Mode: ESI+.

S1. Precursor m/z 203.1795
79.054 [5.3%] (C6H7+ (loss of C9H16))
81.070 [19.1%] (C6H9+ (loss of C9H14))
83.086 [3.8%] (C6H11+ (loss of C9H12))
91.054 [10.7%] (C7H7+ (loss of C8H16))
93.070 [15.4%] (C7H9+ (loss of C8H14))
95.086 [59.5%] (C7H11+ (loss of C8H12))
105.070 [29.0%] (C8H9+ (loss of C7H14))
107.086 [37.9%] (C8H11+ (loss of C7H12))
109.101 [66.4%] (C8H13+ (loss of C7H10))
119.086 [27.3%] (C9H11+ (loss of C6H12))
121.101 [30.4%] (C9H13+ (loss of C6H10))
123.117 [9.7%] (C9H15+ (loss of C6H8))
133.101 [38.0%] (C10H13+ (loss of C5H10))
135.117 [6.6%] (C10H15+ (loss of C5H8))
145.101 [2.2%]
147.117 [74.6%] (C11H15+ (loss of C4H8))
161.133 [33.5%] (C12H17+ (loss of C3H6))
175.148 [9.5%] (C13H19+ (loss of C2H4))
203.180 [100.0%] (precursor)
ID: Ion formula C15H23+; adduct and structure open. RT = 11.0 min

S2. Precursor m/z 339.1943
95.086 [2.4%]
105.070 [3.6%]
107.085 [2.0%]
109.101 [3.7%]
119.085 [13.5%] (C9H11+)
123.080 [2.0%]
133.065 [100.0%] (C9H9O+)
143.086 [4.3%] (C11H11+ (loss of C11H16O3))
145.101 [24.9%] (C11H13+ (loss of C11H14O3))
156.093 [11.6%] (C12H12+•)
171.117 [42.6%] (C13H15+ (loss of C9H12O3))
189.127 [7.4%] (C13H17O+ (loss of C9H10O2))
303.231 [2.5%]
339.195 [11.6%] (precursor)
ID: Ion formula C22H27O3+; adduct and structure open. Likely class: Benzene and substituted derivatives. RT = 10.8 min

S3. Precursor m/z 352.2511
81.070 [15.3%] (C6H9+)
83.086 [7.7%] (C6H11+)
85.101 [2.7%]
95.086 [19.5%] (C7H11+)
97.101 [6.2%] (C7H13+)
105.996 [11.0%] (C2H4NO2S+)
109.101 [15.9%] (C8H13+)
123.117 [6.5%] (C9H15+)
124.006 [70.2%] (C2H6NO3S+)
135.117 [2.1%]
137.132 [2.4%]
252.268 [15.1%] (C17H34N+ (loss of H4O4S))
334.241 [100.0%] (C17H36NO3S+ (loss of H2O))
335.294 [3.1%]
352.252 [24.0%] (precursor)
ID: C17H38NO4S+; most likely C17H37NO4S as [M+H]+. No structure assigned. Likely class: Organic sulfonic acids and derivatives. RT = 10.9 min.
Structure candidates for C17H37NO4S [M+H]+, most likely first: Capnine, CC(C)CCCCCCCCCCCC(O)C(N)CS(=O)(=O)O: 0.30; CCCCCCCCCCCCCCC(O)C(N)CS(=O)(=O)O (in silico): 0.08; other: 0.62

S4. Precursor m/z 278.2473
79.054 [17.4%] (C6H7+ (loss of C12H25NO))
81.070 [92.8%] (C6H9+ (loss of C12H23NO))
83.086 [13.0%] (C6H11+ (loss of C12H21NO))
91.054 [9.2%] (C7H7+ (loss of C11H25NO))
93.070 [35.5%] (C7H9+ (loss of C11H23NO))
95.086 [100.0%] (C7H11+ (loss of C11H21NO))
97.101 [8.6%] (C7H13+ (loss of C11H19NO))
100.076 [7.8%] (C5H10NO+ (loss of C13H22))
105.070 [10.7%] (C8H9+ (loss of C10H23NO))
107.086 [30.9%] (C8H11+ (loss of C10H21NO))
109.101 [55.6%] (C8H13+ (loss of C10H19NO))
114.091 [6.6%] (C6H12NO+ (loss of C12H20))
117.070 [5.9%] (C9H9+ (loss of C9H23NO))
119.086 [12.2%] (C9H11+ (loss of C9H21NO))
121.101 [37.4%] (C9H13+ (loss of C9H19NO))
123.117 [30.3%] (C9H15+ (loss of C9H17NO))
131.086 [19.1%] (C10H11+ (loss of C8H21NO))
133.101 [12.9%] (C10H13+ (loss of C8H19NO))
135.117 [32.5%] (C10H15+ (loss of C8H17NO))
137.132 [17.4%] (C10H17+ (loss of C8H15NO))
142.123 [5.8%] (C8H16NO+ (loss of C10H16))
145.101 [16.9%] (C11H13+ (loss of C7H19NO))
147.117 [15.1%] (C11H15+ (loss of C7H17NO))
149.133 [26.1%] (C11H17+ (loss of C7H15NO))
151.148 [7.8%] (C11H19+ (loss of C7H13NO))
159.117 [16.9%]
161.133 [14.6%] (C12H17+ (loss of C6H15NO))
163.112 [5.8%] (C11H15O+ (loss of C7H17N))
163.148 [26.4%] (C12H19+ (loss of C6H13NO))
173.133 [20.5%]
177.164 [17.3%] (C13H21+ (loss of C5H11NO))
187.148 [15.6%]
233.226 [8.6%] (C17H29+ (loss of CH3NO))
243.211 [43.5%] (C18H27+ (loss of H2O + NH3))
261.221 [68.9%] (C18H29O+ (loss of NH3))
278.248 [24.6%] (precursor)
ID: Ion formula C18H32NO+; adduct and structure open. RT = 10.9 min

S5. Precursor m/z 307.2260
81.070 [28.2%] (C6H9+)
85.065 [44.4%] (C5H9O+)
93.070 [15.1%] (C7H9+)
95.086 [38.3%] (C7H11+)
105.070 [13.8%] (C8H9+)
107.085 [24.8%] (C8H11+)
109.101 [34.8%] (C8H13+ (loss of C11H18O3))
113.096 [11.1%]
119.085 [13.6%] (C9H11+ (loss of C10H20O3))
121.101 [23.3%] (C9H13+ (loss of C10H18O3))
123.117 [13.6%] (C9H15+ (loss of C10H16O3))
131.085 [9.8%] (C10H11+ (loss of C9H20O3))
133.101 [18.2%] (C10H13+ (loss of C9H18O3))
135.117 [16.6%] (C10H15+ (loss of C9H16O3))
145.101 [21.1%] (C11H13+ (loss of C8H18O3))
147.117 [20.5%] (C11H15+ (loss of C8H16O3))
149.096 [9.3%]
151.112 [12.3%]
159.117 [17.6%] (C12H15+ (loss of C7H16O3))
163.112 [26.9%]
165.127 [45.8%]
171.117 [9.3%]
173.133 [17.6%] (C13H17+ (loss of C6H14O3))
175.148 [9.4%] (C13H19+ (loss of C6H12O3))
191.143 [9.5%]
193.122 [56.9%] (C12H17O2+ (loss of C7H14O))
197.132 [12.4%]
215.144 [12.1%]
229.195 [29.7%] (C17H25+ (loss of C2H6O3))
243.211 [14.1%] (C18H27+ (loss of CH2O2 + H2O))
249.184 [11.6%]
253.195 [19.8%] (C19H25+ (loss of 3 H2O))
271.205 [68.0%] (C19H27O+ (loss of 2 H2O))
289.179 [48.0%]
289.215 [100.0%] (C19H29O2+ (loss of H2O))
307.226 [34.5%] (precursor)
ID: Level 3: C19H30O3 | [M+H]+ | Oxandrolone or isomer | CC12COC(=O)CC1CCC1C2CCC2(C)C1CCC2(C)O. Belongs to Lipids and lipid-like molecules > Steroids and steroid derivatives. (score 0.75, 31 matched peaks). RT = 10.7 min

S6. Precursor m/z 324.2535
81.070 [35.3%] (C6H9+)
85.065 [16.3%] (C5H9O+)
87.044 [30.4%] (C4H7O2+)
93.070 [16.6%] (C7H9+)
95.086 [48.7%] (C7H11+)
97.065 [19.9%] (C6H9O+)
105.070 [14.3%] (C8H9+)
107.086 [24.4%] (C8H11+)
109.101 [31.3%] (C8H13+)
119.086 [35.2%] (C9H11+)
121.101 [25.3%] (C9H13+)
123.117 [16.3%] (C9H15+)
131.086 [12.2%] (C10H11+ (loss of C9H23NO3))
133.101 [19.4%] (C10H13+ (loss of C9H21NO3))
135.117 [18.8%] (C10H15+ (loss of C9H19NO3))
141.091 [14.3%] (C8H13O2+ (loss of C11H21NO))
145.101 [40.4%] (C11H13+ (loss of C8H21NO3))
147.117 [85.2%] (C11H15+ (loss of C8H19NO3))
159.117 [28.8%] (C12H15+ (loss of C7H19NO3))
163.112 [13.1%] (C11H15O+ (loss of C8H19NO2))
165.128 [69.6%] (C11H17O+ (loss of C8H17NO2))
171.117 [13.0%] (C13H15+ (loss of C6H19NO3))
173.133 [26.0%] (C13H17+ (loss of C6H17NO3))
175.148 [12.4%] (C13H19+ (loss of C6H15NO3))
191.143 [15.7%] (C13H19O+ (loss of C6H15NO2))
193.122 [38.4%] (C12H17O2+ (loss of C7H17NO))
197.133 [30.9%]
211.149 [12.7%] (C16H19+ (loss of C3H15NO3))
215.143 [15.6%]
229.195 [15.4%] (C17H25+ (loss of C2H9NO3))
243.211 [23.1%] (C18H27+ (loss of CH7NO3))
253.195 [31.2%] (C19H25+ (loss of H9NO3))
271.205 [100.0%] (C19H27O+ (loss of 2 H2O + NH3))
289.216 [96.6%] (C19H29O2+ (loss of H2O + NH3))
307.262 [19.2%]
324.253 [14.2%] (precursor)
ID: C19H34NO3+; most likely C19H30O3 as [M+NH4]+. No structure assigned. RT = 10.8 min

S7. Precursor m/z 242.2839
81.070 [1.4%]
83.086 [1.1%] (C6H11+ (loss of C10H25N))
85.101 [14.1%] (C6H13+ (loss of C10H23N))
95.085 [2.4%]
96.089 [1.5%]
97.101 [1.1%] (C7H13+ (loss of C9H23N))
107.085 [0.9%]
109.101 [1.6%]
110.105 [1.2%]
122.104 [1.1%]
136.120 [1.2%]
192.182 [2.2%]
197.190 [1.6%]
224.201 [2.4%]
242.284 [100.0%] (precursor)
ID: Ion formula C16H36N+; adduct and structure open. Likely class: Organonitrogen compounds. RT = 10.8 min

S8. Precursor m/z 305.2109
81.070 [31.4%] (C6H9+)
91.054 [17.3%] (C7H7+)
93.070 [30.0%] (C7H9+)
95.085 [46.6%] (C7H11+)
105.070 [21.9%] (C8H9+)
107.085 [40.6%] (C8H11+ (loss of C11H18O3))
109.064 [15.2%] (C7H9O+ (loss of C12H20O2))
109.101 [45.2%] (C8H13+ (loss of C11H16O3))
111.080 [40.6%] (C7H11O+ (loss of C12H18O2))
119.086 [25.7%] (C9H11+ (loss of C10H18O3))
121.101 [26.9%] (C9H13+ (loss of C10H16O3))
123.117 [17.0%] (C9H15+ (loss of C10H14O3))
125.096 [16.4%] (C8H13O+ (loss of C11H16O2))
131.086 [20.0%] (C10H11+ (loss of C9H18O3))
133.101 [37.6%] (C10H13+ (loss of C9H16O3))
135.117 [26.7%] (C10H15+ (loss of C9H14O3))
139.075 [20.4%] (C8H11O2+ (loss of C11H18O))
143.085 [28.4%] (C11H11+ (loss of C8H18O3))
145.101 [23.4%] (C11H13+ (loss of C8H16O3))
147.117 [23.2%] (C11H15+ (loss of C8H14O3))
149.096 [21.5%] (C10H13O+ (loss of C9H16O2))
157.101 [17.0%] (C12H13+ (loss of C7H16O3))
159.117 [18.8%] (C12H15+ (loss of C7H14O3))
161.132 [14.7%] (C12H17+ (loss of C7H12O3))
165.127 [27.4%] (C11H17O+ (loss of C8H12O2))
171.117 [40.7%] (C13H15+ (loss of C6H14O3))
185.132 [24.7%] (C14H17+ (loss of C5H12O3))
193.122 [19.4%] (C12H17O2+ (loss of C7H12O))
227.180 [99.9%] (C17H23+ (loss of C2H6O3))
229.159 [15.0%] (C16H21O+ (loss of C3H8O2))
241.196 [17.6%] (C18H25+ (loss of CH2O2 + H2O))
245.190 [22.8%] (C17H25O+ (loss of C2H4O2))
259.205 [17.6%] (C18H27O+ (loss of CH2O2))
269.190 [68.0%] (C19H25O+ (loss of 2 H2O))
287.200 [100.0%] (C19H27O2+ (loss of H2O))
305.210 [54.8%] (precursor)
ID: Ion formula C19H29O3+; adduct and structure open. RT = 10.8 min.
Structure candidates for C19H28O3 [M+H]+, most likely first: 11-Ketoandrosterone, CC12CC(=O)C3C(CCC4CC(O)CCC43C)C1CCC2=O: 0.17; 4,5-Epoxy-17beta-hydroxy-5-androstan-3-one, CC12CCC3C(CCC45OC4C(=O)CCC35C)C1CCC2O: 0.04; CC12COC(=O)CC1CC=C1C2CCC2(C)C1CCC2(C)O: 0.04; other: 0.75

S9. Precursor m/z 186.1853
83.086 [0.8%] (C6H11+ (loss of C5H13NO))
85.101 [0.8%] (C6H13+ (loss of C5H11NO))
88.076 [17.7%] (C4H10NO+ (loss of C7H14))
95.086 [0.5%]
100.076 [0.9%] (C5H10NO+ (loss of C6H14))
102.091 [10.2%] (C5H12NO+ (loss of C6H12))
116.107 [3.8%] (C6H14NO+ (loss of C5H10))
130.122 [0.8%] (C7H16NO+ (loss of C4H8))
186.185 [100.0%] (precursor)
ID: C11H24NO+; most likely C11H23NO as [M+H]+. No structure assigned. RT = 11.0 min.
Structure candidates for C11H23NO [M+H]+, most likely first: undecanamide, CCCCCCCCCCC(N)=O: 0.49; other: 0.51

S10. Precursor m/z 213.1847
79.054 [16.2%]
81.070 [52.2%] (C6H9+ (loss of C7H16O2))
83.049 [8.4%]
83.086 [73.7%] (C6H11+ (loss of C7H14O2))
85.065 [8.5%]
85.101 [14.8%] (C6H13+ (*CCCCCC))
88.076 [7.8%]
93.070 [38.2%] (C7H9+ (loss of C6H16O2))
95.086 [68.3%] (C7H11+ (loss of C6H14O2))
97.065 [29.3%]
97.101 [87.0%] (C7H13+ (loss of C6H12O2))
99.081 [8.4%] (C6H11O+ (loss of C7H14O))
101.060 [6.5%] (C5H9O2+ (*C1CCCC(=O)O1))
107.086 [51.0%] (C8H11+ (loss of C5H14O2))
109.101 [27.0%] (C8H13+ (loss of C5H12O2))
111.081 [22.8%]
111.117 [23.4%] (C8H15+ (loss of C5H10O2))
113.096 [4.5%] (C7H13O+ (loss of C6H12O))
115.076 [7.9%] (C6H11O2+ (*CC1CCCC(=O)O1))
121.101 [80.5%]
123.117 [10.4%] (C9H15+ (loss of C4H10O2))
125.096 [25.0%] (C8H13O+ (loss of C5H12O))
129.091 [5.4%] (C7H13O2+ (*CCC1CCCC(=O)O1))
135.117 [58.3%] (C10H15+ (loss of C3H10O2))
137.133 [4.3%] (C10H17+ (loss of C3H8O2))
139.112 [23.7%] (C9H15O+ (loss of C4H10O))
143.107 [3.8%]
148.944 [3.2%]
149.133 [10.9%] (C11H17+ (loss of C2H8O2))
153.128 [8.9%] (C10H17O+ (loss of C3H8O))
153.164 [3.9%]
157.122 [2.6%]
168.102 [3.6%]
177.164 [100.0%] (C13H21+ (loss of 2 H2O))
195.175 [34.1%] (C13H23O+ (loss of H2O))
213.185 [2.8%] (precursor)
ID: Putatively delta-Tridecalactone (C13H24O2, [M+H]+): CCCCCCCCC1CCCC(=O)O1. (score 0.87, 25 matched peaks). RT = 11.0 min

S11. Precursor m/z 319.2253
81.070 [9.4%] (C6H9+)
93.070 [6.8%] (C7H9+)
95.086 [15.3%] (C7H11+)
97.065 [16.6%] (C6H9O+)
105.070 [6.5%] (C8H9+)
107.086 [13.8%] (C8H11+)
109.101 [83.6%] (C8H13+)
119.085 [10.3%] (C9H11+)
121.101 [11.7%] (C9H13+ (loss of C11H18O3))
123.117 [7.5%] (C9H15+ (loss of C11H16O3))
127.112 [12.6%] (C8H15O+ (loss of C12H16O2))
133.101 [12.6%] (C10H13+ (loss of C10H18O3))
135.117 [8.6%] (C10H15+ (loss of C10H16O3))
145.101 [7.4%] (C11H13+ (loss of C9H18O3))
147.117 [9.1%] (C11H15+ (loss of C9H16O3))
155.107 [18.4%] (C9H15O2+ (loss of C11H16O))
159.117 [8.1%] (C12H15+ (loss of C8H16O3))
173.133 [16.0%] (C13H17+ (loss of C7H14O3))
179.106 [7.9%] (C11H15O2+ (loss of C9H16O))
193.122 [7.6%] (C12H17O2+ (loss of C8H14O))
199.148 [9.3%] (C15H19+ (loss of C5H12O3))
213.163 [6.9%] (C16H21+ (loss of C4H10O3))
217.159 [6.5%] (C15H21O+ (loss of C5H10O2))
219.174 [15.7%] (C15H23O+ (loss of C5H8O2))
231.174 [6.7%] (C16H23O+ (loss of C4H8O2))
233.155 [7.6%] (C15H21O2+ (loss of C5H10O))
233.191 [10.2%] (C16H25O+ (loss of C4H6O2))
241.195 [8.2%] (C18H25+ (loss of C2H6O3))
255.210 [9.6%] (C19H27+ (loss of CH2O2 + H2O))
259.206 [23.8%] (C18H27O+ (loss of C2H4O2))
261.185 [20.7%] (C17H25O2+ (loss of C3H6O))
273.221 [23.1%] (C19H29O+ (loss of CH2O2))
283.205 [33.0%] (C20H27O+ (loss of 2 H2O))
301.181 [7.3%]
301.215 [100.0%] (C20H29O2+ (loss of H2O))
319.227 [26.6%] (precursor)
ID: Ion formula C20H31O3+; adduct and structure open. RT = 10.8 min

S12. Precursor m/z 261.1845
79.054 [6.1%] (C6H7+ (loss of C11H18O2))
81.070 [8.9%] (C6H9+ (loss of C11H16O2))
93.070 [9.7%] (C7H9+ (loss of C10H16O2))
95.085 [8.1%] (C7H11+ (loss of C10H14O2))
97.065 [33.1%] (C6H9O+ (loss of C11H16O))
105.070 [4.2%] (C8H9+ (loss of C9H16O2))
107.085 [15.6%] (C8H11+ (loss of C9H14O2))
109.101 [7.7%] (C8H13+ (loss of C9H12O2))
119.049 [6.4%] (C8H7O+ (loss of C9H18O))
119.085 [4.4%] (C9H11+ (loss of C8H14O2))
121.101 [11.9%] (C9H13+ (loss of C8H12O2))
123.117 [2.7%] (C9H15+ (loss of C8H10O2))
125.096 [5.0%] (C8H13O+ (loss of C9H12O))
131.085 [4.4%] (C10H11+ (loss of C7H14O2))
133.101 [4.8%] (C10H13+ (loss of C7H12O2))
135.117 [8.2%] (C10H15+ (loss of C7H10O2))
145.101 [5.2%] (C11H13+ (loss of C6H12O2))
147.117 [3.7%] (C11H15+ (loss of C6H10O2))
149.132 [5.0%] (C11H17+ (loss of C6H8O2))
159.117 [5.6%] (C12H15+ (loss of C5H10O2))
161.133 [4.4%] (C12H17+ (loss of C5H8O2))
163.148 [4.1%] (C12H19+ (loss of C5H6O2))
173.096 [3.1%] (C12H13O+ (loss of C5H12O))
173.132 [6.4%] (C13H17+ (loss of C4H8O2))
187.112 [3.7%] (C13H15O+ (loss of C4H10O))
187.148 [3.3%] (C14H19+ (loss of C3H6O2))
201.127 [2.4%] (C14H17O+ (loss of C3H8O))
201.163 [3.7%] (C15H21+ (loss of C2H4O2))
215.180 [5.7%] (C16H23+ (loss of CH2O2))
216.104 [2.6%]
225.164 [2.7%] (C17H21+ (loss of 2 H2O))
233.190 [7.8%] (C16H25O+ (loss of CO))
243.139 [5.0%]
243.174 [14.0%] (C17H23O+ (loss of H2O))
243.210 [6.2%]
261.185 [100.0%] (precursor)
ID: Ion formula C17H25O2+; adduct and structure open. RT = 10.9 min

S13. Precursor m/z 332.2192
81.070 [3.6%]
83.086 [4.8%] (C6H11+)
91.054 [4.6%] (C7H7+)
93.070 [2.2%]
95.086 [4.5%] (C7H11+)
105.034 [10.3%] (C7H5O+)
107.085 [5.5%] (C8H11+)
109.101 [4.8%] (C8H13+)
121.101 [7.7%] (C9H13+)
123.117 [1.8%]
125.096 [2.6%]
133.101 [1.9%]
135.117 [22.1%] (C10H15+ (loss of C8H16NNaO3))
149.060 [91.4%] (C9H9O2+ (loss of C9H22NNaO))
149.132 [2.3%]
153.127 [2.4%]
191.179 [6.5%] (C14H23+ (loss of C4H8NNaO3))
209.190 [2.0%]
279.231 [3.4%]
332.220 [100.0%] (precursor)
ID: Ion formula C18H31NNaO3+; adduct and structure open. This ion alone may not settle the call. RT = 10.8 min

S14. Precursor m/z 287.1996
81.070 [9.0%] (C6H9+)
93.070 [9.0%] (C7H9+ (loss of C12H18O2))
95.085 [12.3%] (C7H11+ (loss of C12H16O2))
97.065 [15.2%] (C6H9O+ (loss of C13H18O))
107.085 [11.5%] (C8H11+ (loss of C11H16O2))
109.065 [8.2%] (C7H9O+ (loss of C12H18O))
109.101 [9.0%] (C8H13+ (loss of C11H14O2))
119.086 [8.5%] (C9H11+ (loss of C10H16O2))
121.101 [7.7%] (C9H13+ (loss of C10H14O2))
123.080 [7.7%] (C8H11O+ (loss of C11H16O))
131.085 [7.6%] (C10H11+ (loss of C9H16O2))
133.101 [8.4%] (C10H13+ (loss of C9H14O2))
143.086 [13.1%] (C11H11+ (loss of C8H16O2))
145.101 [13.3%] (C11H13+ (loss of C8H14O2))
147.117 [9.6%] (C11H15+ (loss of C8H12O2))
157.101 [15.2%] (C12H13+ (loss of C7H14O2))
159.117 [9.6%] (C12H15+ (loss of C7H12O2))
169.101 [7.7%] (C13H13+ (loss of C6H14O2))
171.117 [36.8%] (C13H15+ (loss of C6H12O2))
181.101 [12.0%]
185.096 [11.1%] (C13H13O+ (loss of C6H14O))
185.132 [13.6%] (C14H17+ (loss of C5H10O2))
187.112 [9.0%] (C13H15O+ (loss of C6H12O))
195.117 [14.2%]
199.112 [16.9%] (C14H15O+ (loss of C5H12O))
209.133 [16.7%] (C16H17+ (loss of C3H10O2))
213.127 [21.0%] (C15H17O+ (loss of C4H10O))
227.143 [18.0%] (C16H19O+ (loss of C3H8O))
227.179 [11.2%] (C17H23+ (loss of C2H4O2))
241.159 [9.9%] (C17H21O+ (loss of C2H6O))
241.195 [11.1%] (C18H25+ (loss of CH2O2))
245.190 [10.4%] (C17H25O+ (loss of C2H2O))
251.179 [17.1%] (C19H23+ (loss of 2 H2O))
269.154 [10.4%]
269.190 [88.7%] (C19H25O+ (loss of H2O))
287.200 [100.0%] (precursor)
ID: Ion formula C19H27O2+; adduct and structure open. RT = 10.9 min

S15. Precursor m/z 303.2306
81.070 [33.0%] (C6H9+)
83.086 [16.7%] (C6H11+)
93.070 [18.2%] (C7H9+)
95.086 [44.8%] (C7H11+)
97.101 [16.3%] (C7H13+)
105.070 [12.8%] (C8H9+ (loss of C12H22O2))
107.085 [23.3%] (C8H11+ (loss of C12H20O2))
109.101 [74.1%] (C8H13+ (loss of C12H18O2))
119.085 [21.0%] (C9H11+ (loss of C11H20O2))
121.101 [18.4%] (C9H13+ (loss of C11H18O2))
123.117 [47.7%] (C9H15+ (loss of C11H16O2))
133.101 [26.5%] (C10H13+ (loss of C10H18O2))
135.117 [16.6%] (C10H15+ (loss of C10H16O2))
145.101 [21.1%] (C11H13+ (loss of C9H18O2))
147.117 [29.5%] (C11H15+ (loss of C9H16O2))
149.132 [19.6%] (C11H17+ (loss of C9H14O2))
159.117 [20.0%] (C12H15+ (loss of C8H16O2))
161.133 [13.4%] (C12H17+ (loss of C8H14O2))
165.091 [21.0%] (C10H13O2+ (loss of C10H18))
173.132 [19.2%] (C13H17+ (loss of C7H14O2))
175.148 [13.7%] (C13H19+ (loss of C7H12O2))
177.127 [17.8%] (C12H17O+ (loss of C8H14O))
183.116 [15.8%]
185.133 [13.4%] (C14H17+ (loss of C6H14O2))
186.090 [20.2%]
201.163 [23.5%] (C15H21+ (loss of C5H10O2))
211.147 [13.2%]
217.158 [14.6%] (C15H21O+ (loss of C5H10O))
223.056 [65.8%]
257.191 [14.3%] (C18H25O+ (loss of C2H6O))
257.226 [55.4%] (C19H29+ (loss of CH2O2))
267.177 [14.7%]
267.209 [23.9%] (C20H27+ (loss of 2 H2O))
285.185 [40.7%]
285.221 [70.6%] (C20H29O+ (loss of H2O))
303.231 [100.0%] (precursor)
ID: Ion formula C20H31O2+; adduct and structure open. RT = 10.7 min

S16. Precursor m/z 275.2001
109.101 [2.5%]
135.081 [5.0%] (C9H11O+ (loss of C9H16O))
149.060 [4.1%] (C9H9O2+ (loss of C9H18))
159.081 [2.2%]
163.075 [100.0%] (C10H11O2+ (loss of C8H16))
177.091 [18.3%] (C11H13O2+ (loss of C7H14))
202.098 [3.3%]
215.089 [2.2%]
217.123 [5.8%] (C14H17O2+ (loss of C4H10))
219.138 [60.1%] (C14H19O2+ (loss of C4H8))
229.105 [2.8%]
233.154 [2.7%]
257.155 [3.0%]
257.190 [3.1%]
258.143 [10.0%]
275.200 [20.3%] (precursor)
ID: Ion formula C18H27O2+; adduct and structure open. RT = 10.9 min

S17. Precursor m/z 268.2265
79.054 [15.3%] (C6H7+ (loss of C10H23NO2))
81.070 [31.1%] (C6H9+ (loss of C10H21NO2))
83.086 [10.6%] (C6H11+ (loss of C10H19NO2))
85.101 [35.5%] (C6H13+ (loss of C10H17NO2))
93.070 [23.8%] (C7H9+ (loss of C9H21NO2))
95.086 [35.1%] (C7H11+ (loss of C9H19NO2))
97.101 [27.0%] (C7H13+ (loss of C9H17NO2))
107.085 [26.8%] (C8H11+ (loss of C8H19NO2))
109.101 [27.2%] (C8H13+ (loss of C8H17NO2))
111.080 [6.3%] (C7H11O+ (loss of C9H19NO))
113.096 [48.0%] (C7H13O+ (loss of C9H17NO))
119.086 [5.9%] (C9H11+ (loss of C7H19NO2))
121.101 [36.3%] (C9H13+ (loss of C7H17NO2))
123.080 [7.9%] (C8H11O+ (loss of C8H19NO))
123.117 [15.8%] (C9H15+ (loss of C7H15NO2))
125.096 [89.7%] (C8H13O+ (loss of C8H17NO))
133.101 [10.1%] (C10H13+ (loss of C6H17NO2))
135.080 [16.4%] (C9H11O+ (loss of C7H19NO))
135.117 [24.2%] (C10H15+ (loss of C6H15NO2))
139.112 [8.7%] (C9H15O+ (loss of C7H15NO))
141.127 [7.5%] (C9H17O+ (loss of C7H13NO))
149.096 [8.6%]
149.132 [10.5%] (C11H17+ (loss of C5H13NO2))
153.091 [7.4%] (C9H13O2+ (loss of C7H17N))
153.127 [9.0%] (C10H17O+ (loss of C6H13NO))
155.106 [19.0%] (C9H15O2+ (loss of C7H15N))
169.051 [9.8%]
170.118 [8.8%] (C9H16NO2+ (loss of C7H14))
191.179 [9.3%] (C14H23+ (loss of C2H7NO2))
205.195 [22.6%] (C15H25+ (loss of CH5NO2))
215.180 [18.0%] (C16H23+ (loss of 2 H2O + NH3))
223.206 [12.3%] (C15H27O+ (loss of CH3NO))
226.131 [11.1%]
233.190 [38.6%] (C16H25O+ (loss of H2O + NH3))
251.200 [100.0%] (C16H27O2+ (loss of NH3))
268.227 [32.7%] (precursor)
ID: Ion formula C16H30NO2+; adduct and structure open. RT = 10.7 min

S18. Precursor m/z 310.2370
79.054 [10.3%] (C6H7+)
81.070 [15.8%] (C6H9+)
83.086 [6.2%] (C6H11+)
85.101 [20.5%] (C6H13+)
91.054 [6.7%] (C7H7+)
93.070 [17.1%] (C7H9+)
95.085 [18.4%] (C7H11+)
105.070 [6.5%] (C8H9+)
107.086 [13.1%] (C8H11+)
109.101 [8.9%] (C8H13+)
111.044 [5.5%] (C6H7O2+ (loss of C12H25NO))
113.096 [23.5%] (C7H13O+ (loss of C11H19NO2))
119.085 [12.1%] (C9H11+ (loss of C9H21NO3))
121.065 [5.5%] (C8H9O+ (loss of C10H23NO2))
121.101 [17.9%] (C9H13+ (loss of C9H19NO3))
131.085 [8.2%] (C10H11+ (loss of C8H21NO3))
133.101 [6.1%] (C10H13+ (loss of C8H19NO3))
135.117 [20.1%] (C10H15+ (loss of C8H17NO3))
145.101 [8.5%] (C11H13+ (loss of C7H19NO3))
149.096 [5.5%] (C10H13O+ (loss of C8H19NO2))
149.133 [7.3%] (C11H17+ (loss of C7H15NO3))
159.117 [8.6%] (C12H15+ (loss of C6H17NO3))
163.111 [6.6%] (C11H15O+ (loss of C7H17NO2))
177.127 [7.8%] (C12H17O+ (loss of C6H15NO2))
219.211 [6.8%] (C16H27+ (loss of C2H5NO3))
229.195 [12.2%] (C17H25+ (loss of CH7NO3))
233.154 [10.7%] (C15H21O2+ (loss of C3H11NO))
247.205 [19.5%] (C17H27O+ (loss of CH5NO2))
251.164 [11.7%] (C15H23O3+ (loss of C3H9N))
257.190 [10.9%] (C18H25O+ (loss of 2 H2O + NH3))
265.180 [30.0%] (C16H25O3+ (loss of C2H7N))
265.215 [5.3%] (C17H29O2+ (loss of CH3NO))
275.200 [36.8%] (C18H27O2+ (loss of H2O + NH3))
292.227 [100.0%] (C18H30NO2+ (loss of H2O))
293.210 [59.6%] (C18H29O3+ (loss of NH3))
310.236 [10.0%] (precursor)
ID: Ion formula C18H32NO3+; adduct and structure open. RT = 10.7 min
